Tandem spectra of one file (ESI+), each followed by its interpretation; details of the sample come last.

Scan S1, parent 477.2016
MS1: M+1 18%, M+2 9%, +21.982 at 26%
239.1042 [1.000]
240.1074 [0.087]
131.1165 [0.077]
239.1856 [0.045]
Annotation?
Ion formula C16H37N4O8S2+; adduct and structure open. Likely class: Diazinanes. Observed at 7.5 min. Collision energy 36.
Peak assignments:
- m/z 131.1165 C6H15N2O+
- m/z 239.1856 C12H23N4O+

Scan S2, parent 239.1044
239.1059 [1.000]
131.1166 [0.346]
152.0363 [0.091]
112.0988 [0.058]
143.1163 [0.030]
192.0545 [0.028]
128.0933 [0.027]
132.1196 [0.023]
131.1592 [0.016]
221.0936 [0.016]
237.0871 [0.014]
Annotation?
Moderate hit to 4-(2-Hydroxyethyl)-1-piperazineethanesulfonic acid, N1(CCS(=O)(=O)[O-])CC[NH+](CCO)CC1; C8H18N2O4S as [M+H]+. The formula is firmer than the structure. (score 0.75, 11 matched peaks). Observed at 7.8 min. Collision energy 17.
Peak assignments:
- m/z 131.1166 C6H15N2O+
- m/z 143.1163 C7H15N2O+ loss of CH4O3S
- m/z 152.0363 C4H10NO3S+ loss of C4H9NO
- m/z 221.0936 C8H17N2O3S+ loss of H2O
- m/z 239.1059 C8H19N2O4S+ precursor

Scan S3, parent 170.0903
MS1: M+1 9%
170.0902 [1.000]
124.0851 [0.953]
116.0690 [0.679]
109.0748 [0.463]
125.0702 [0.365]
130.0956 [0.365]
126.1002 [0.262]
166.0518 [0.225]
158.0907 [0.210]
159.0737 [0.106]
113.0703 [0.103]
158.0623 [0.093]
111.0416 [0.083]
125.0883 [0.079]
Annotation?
Ion C7H12N3O2+, likely [M+H]+ of C7H11N3O2; structure open. Observed at 7.8 min. Collision energy 11.
Peak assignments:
- m/z 109.0748 C6H9N2+ loss of CH3NO2
- m/z 113.0703 C5H9N2O+ loss of C2H3NO
- m/z 116.0690 C5H10NO2+ loss of C2H2N2
- m/z 124.0851 C6H10N3+ loss of CH2O2
- m/z 125.0702 C6H9N2O+ loss of CH3NO
- m/z 170.0902 C7H12N3O2+ precursor
Ranked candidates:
- 1-Methyl-L-histidine, Cn1cnc(CC(N)C(=O)O)c1 as [M+H]+ 0.07
- 3-methylhistidine, C[n+]1c[nH]cc1CC(N)C(=O)O as [M+H]+ 0.04
- other 0.89

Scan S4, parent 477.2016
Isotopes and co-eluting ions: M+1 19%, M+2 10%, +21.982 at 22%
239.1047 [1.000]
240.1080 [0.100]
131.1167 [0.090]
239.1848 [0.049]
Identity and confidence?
Ion formula C16H37N4O8S2+; adduct and structure open. Likely class: Diazinanes. Observed at 7.9 min. Collision energy 36.
Peak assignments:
- m/z 131.1167 C6H15N2O+
- m/z 239.1848 C12H23N4O+

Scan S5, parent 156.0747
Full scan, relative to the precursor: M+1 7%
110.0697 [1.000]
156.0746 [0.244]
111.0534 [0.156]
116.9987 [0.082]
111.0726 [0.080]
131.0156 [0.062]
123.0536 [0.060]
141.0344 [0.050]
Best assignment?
[M+H]+ of C6H9N3O2: histidine, NC(Cc1c[nH]cn1)C(=O)O. Likely class: Carboxylic acids and derivatives. Observed at 8.4 min. Collision energy 10.
Peak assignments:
- m/z 110.0697 C5H8N3+ histidine immonium
- m/z 111.0534 C5H7N2O+ loss of CH3NO
- m/z 156.0746 C6H10N3O2+ precursor
Ranked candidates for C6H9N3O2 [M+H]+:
- histidine, NC(Cc1c[nH]cn1)C(=O)O 0.91
- other 0.09

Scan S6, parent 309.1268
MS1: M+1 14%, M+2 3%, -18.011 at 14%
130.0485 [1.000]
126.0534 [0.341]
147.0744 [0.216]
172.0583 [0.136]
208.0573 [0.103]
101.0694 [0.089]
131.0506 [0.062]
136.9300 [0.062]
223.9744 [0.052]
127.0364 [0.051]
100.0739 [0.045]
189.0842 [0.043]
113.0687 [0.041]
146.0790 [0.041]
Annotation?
Ion C11H21N2O8+, likely [M+H]+ of C11H20N2O8; structure open. Observed at 12.4 min. Collision energy 22.
Peak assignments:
- m/z 100.0739 C5H10NO+
- m/z 101.0694 C4H9N2O+
- m/z 126.0534 C6H8NO2+
- m/z 130.0485 C5H8NO3+
- m/z 146.0790 C6H12NO3+
- m/z 147.0744 C5H11N2O3+
- m/z 172.0583 C7H10NO4+
Ranked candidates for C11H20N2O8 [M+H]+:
- NC(=O)CCC(NC1OC(CO)C(O)C(O)C1O)C(=O)O 0.18
- NC(=O)CCC(NC(C=O)C(O)C(O)C(O)CO)C(=O)O (in silico) 0.03
- other 0.79

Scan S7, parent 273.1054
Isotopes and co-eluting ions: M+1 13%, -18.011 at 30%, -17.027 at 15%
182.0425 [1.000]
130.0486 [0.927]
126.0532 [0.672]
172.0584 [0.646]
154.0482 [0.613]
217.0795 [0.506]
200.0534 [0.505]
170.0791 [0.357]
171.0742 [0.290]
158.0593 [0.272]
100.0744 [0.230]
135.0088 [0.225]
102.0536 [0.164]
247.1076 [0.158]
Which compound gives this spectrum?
Ion formula C11H17N2O6+; adduct and structure open. Possibly formed in the source. Observed at 12.4 min. Collision energy 19.
Peak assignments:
- m/z 100.0744 C5H10NO+
- m/z 102.0536 C4H8NO2+
- m/z 126.0532 C6H8NO2+
- m/z 130.0486 C5H8NO3+
- m/z 154.0482 C7H8NO3+
- m/z 158.0593 C10H8NO+
- m/z 170.0791 C8H12NO3+
- m/z 171.0742 C7H11N2O3+
- m/z 172.0584 C7H10NO4+
- m/z 182.0425 C8H8NO4+ loss of C3H9NO2
- m/z 200.0534 C8H10NO5+ loss of C3H7NO
- m/z 217.0795 C8H13N2O5+ loss of C3H4O

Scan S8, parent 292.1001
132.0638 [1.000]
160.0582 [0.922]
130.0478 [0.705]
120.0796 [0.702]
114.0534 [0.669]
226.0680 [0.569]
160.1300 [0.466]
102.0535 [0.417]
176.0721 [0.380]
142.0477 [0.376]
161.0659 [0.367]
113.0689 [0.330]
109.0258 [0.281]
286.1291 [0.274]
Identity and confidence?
Ion formula C11H18NO8+; adduct and structure open. Observed at 14.2 min. Collision energy 20.9.
Peak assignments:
- m/z 102.0535 C4H8NO2+
- m/z 114.0534 C5H8NO2+
- m/z 120.0796 C8H10N+
- m/z 130.0478 C5H8NO3+
- m/z 132.0638 C5H10NO3+
- m/z 142.0477 C6H8NO3+
- m/z 160.0582 C6H10NO4+
- m/z 226.0680 C10H12NO5+ loss of CH6O3

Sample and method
Organism or sample type: Homo sapiens
Acquired on: Agilent 6550 QTOF
Method: HILIC positive mode
Material: follicular fluid
Sample metadata: sample source: Follicular fluid; fertility status: Control
Title: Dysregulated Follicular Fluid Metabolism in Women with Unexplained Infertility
